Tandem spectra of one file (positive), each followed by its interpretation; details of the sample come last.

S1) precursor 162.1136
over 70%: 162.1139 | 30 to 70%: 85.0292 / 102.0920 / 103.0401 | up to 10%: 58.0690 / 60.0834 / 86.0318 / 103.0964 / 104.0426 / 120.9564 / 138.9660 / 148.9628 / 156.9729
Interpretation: Ion formula C7H16NO3+; adduct and structure open. It comes off at 0.3 min.
Peaks: 85.0292 C4H5O2+; 102.0920 C5H12NO+; 103.0401 C4H7O3+; 162.1139 C7H16NO3+ (precursor)

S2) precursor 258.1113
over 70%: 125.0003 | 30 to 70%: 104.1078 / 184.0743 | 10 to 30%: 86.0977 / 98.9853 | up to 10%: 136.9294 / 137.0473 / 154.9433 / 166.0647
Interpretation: Glycero-3-phosphocholine, C8H20NO6P, [M+H]+, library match (level 2). SMILES C(C[N+](C)(C)C)OP(=O)([O-])OCC(O)CO Alternative with the same formula: LPE O-3:0 (CCCOCC(O)COP(=O)(O)OCCN). Belongs to Lipids and lipid-like molecules / Glycerophospholipids. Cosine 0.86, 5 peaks. It comes off at 0.3 min.
Peaks: 86.0977 C5H12N+; 98.9853 H4O4P+; 104.1078 C5H14NO+; 125.0003 C2H6O4P+; 166.0647 C5H13NO3P+; 184.0743 C5H15NO4P+

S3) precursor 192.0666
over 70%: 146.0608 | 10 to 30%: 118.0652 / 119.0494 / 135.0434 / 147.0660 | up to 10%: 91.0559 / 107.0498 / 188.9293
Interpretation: Level 2: 5-hydroxyindole-3-acetic acid | C10H9NO3 | [M+H]+ | O=C(O)Cc1c[nH]c2ccc(O)cc12. Belongs to Organoheterocyclic compounds > Indoles and derivatives. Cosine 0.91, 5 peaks. It comes off at 1.2 min.
Peaks: 91.0559 C7H7+; 118.0652 C8H8N+; 119.0494 C8H7O+; 146.0608 C9H8NO+

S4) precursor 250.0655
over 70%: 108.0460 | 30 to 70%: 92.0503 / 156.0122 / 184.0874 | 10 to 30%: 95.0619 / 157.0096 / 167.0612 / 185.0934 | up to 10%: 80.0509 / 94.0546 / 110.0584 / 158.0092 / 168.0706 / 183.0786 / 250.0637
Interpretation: [M+H]+ of C11H11N3O2S: Sulfapyridine, Nc1ccc(S(=O)(=O)Nc2ccccn2)cc1. Likely class: Benzene and substituted derivatives. It comes off at 1.4 min.
Possible structures for C11H11N3O2S [M+H]+ (probability): Sulfapyridine, Nc1ccc(S(=O)(=O)Nc2ccccn2)cc1, p=0.99; something else, p=0.01
Peaks: 92.0503 C6H6N+ (piece *c1ccc(N)cc1); 95.0619 C5H7N2+ (piece *Nc1ccccn1); 108.0460 C6H6NO+; 156.0122 C6H6NO2S+ (piece *S(=O)(=O)c1ccc(N)cc1); 167.0612 C11H7N2+; 184.0874 C11H10N3+; 250.0637 C11H12N3O2S+ (precursor)

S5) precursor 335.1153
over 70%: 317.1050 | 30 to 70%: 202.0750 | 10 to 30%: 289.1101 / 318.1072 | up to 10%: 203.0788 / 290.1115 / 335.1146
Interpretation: Likely formula C18H14N4O3 ([M+H]+, ion C18H15N4O3+). It comes off at 3.5 min.
Possible structures for C18H14N4O3 [M+H]+ (probability): N=c1ccccn1-c1ccc(N=Nc2ccc(O)c(C(=O)O)c2)cc1, p=0.41; something else, p=0.59
Peaks: 202.0750 C11H10N2O2+•; 289.1101 C17H13N4O+; 317.1050 C18H13N4O2+; 335.1146 C18H15N4O3+ (precursor)

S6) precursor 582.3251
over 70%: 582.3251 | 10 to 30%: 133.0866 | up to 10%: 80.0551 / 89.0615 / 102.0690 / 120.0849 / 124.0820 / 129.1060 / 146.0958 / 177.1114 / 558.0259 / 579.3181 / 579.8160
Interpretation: Unassigned. It comes off at 4.0 min.

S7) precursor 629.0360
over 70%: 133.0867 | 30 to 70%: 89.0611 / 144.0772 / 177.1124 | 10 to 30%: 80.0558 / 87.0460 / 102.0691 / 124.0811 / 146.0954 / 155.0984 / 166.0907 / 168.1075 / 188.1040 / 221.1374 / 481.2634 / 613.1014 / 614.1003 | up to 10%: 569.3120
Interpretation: Formula only (level 4): C21H16BrF3N8O7, [M+H]+. It comes off at 4.4 min.
Peaks: 89.0611 C4H9O2+; 188.1040 C7H14N3O3+

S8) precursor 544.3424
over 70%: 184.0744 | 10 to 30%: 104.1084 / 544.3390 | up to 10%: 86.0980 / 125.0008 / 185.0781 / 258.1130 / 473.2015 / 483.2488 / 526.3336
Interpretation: Fragments are those of a lysophosphatidylcholine. Mass fits LPC 20:4, C28H50NO7P, as [M+H]+. It comes off at 6.1 min.
Peaks: 86.0980 C5H12N+; 104.1084 C5H14NO+; 125.0008 C2H6O4P+; 184.0744 C5H15NO4P+; 526.3336 C28H49NO6P+; 544.3390 C28H51NO7P+ (precursor)

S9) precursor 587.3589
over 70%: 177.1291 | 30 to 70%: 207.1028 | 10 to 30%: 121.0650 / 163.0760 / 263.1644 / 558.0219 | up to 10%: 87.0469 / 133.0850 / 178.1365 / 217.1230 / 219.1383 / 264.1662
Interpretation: [M+H]+ of C34H50O8; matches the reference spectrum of Cc1cc(CCC(=O)OCCOCCOCCOC(=O)CCc2cc(C)c(O)c(C(C)(C)C)c2)cc(C(C)(C)C)c1O. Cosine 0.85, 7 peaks. It comes off at 7.1 min.
Peaks: 121.0650 C8H9O+; 163.0760 C10H11O2+; 177.1291 C12H17O+ (piece *Cc1cc(C)c(O)c(C(C)(C)C)c1); 207.1028 C12H15O3+

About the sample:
Source: Homo sapiens
MS platform: impact
Material: intestinal biopsy
Clinical group: inflammatory bowel disease
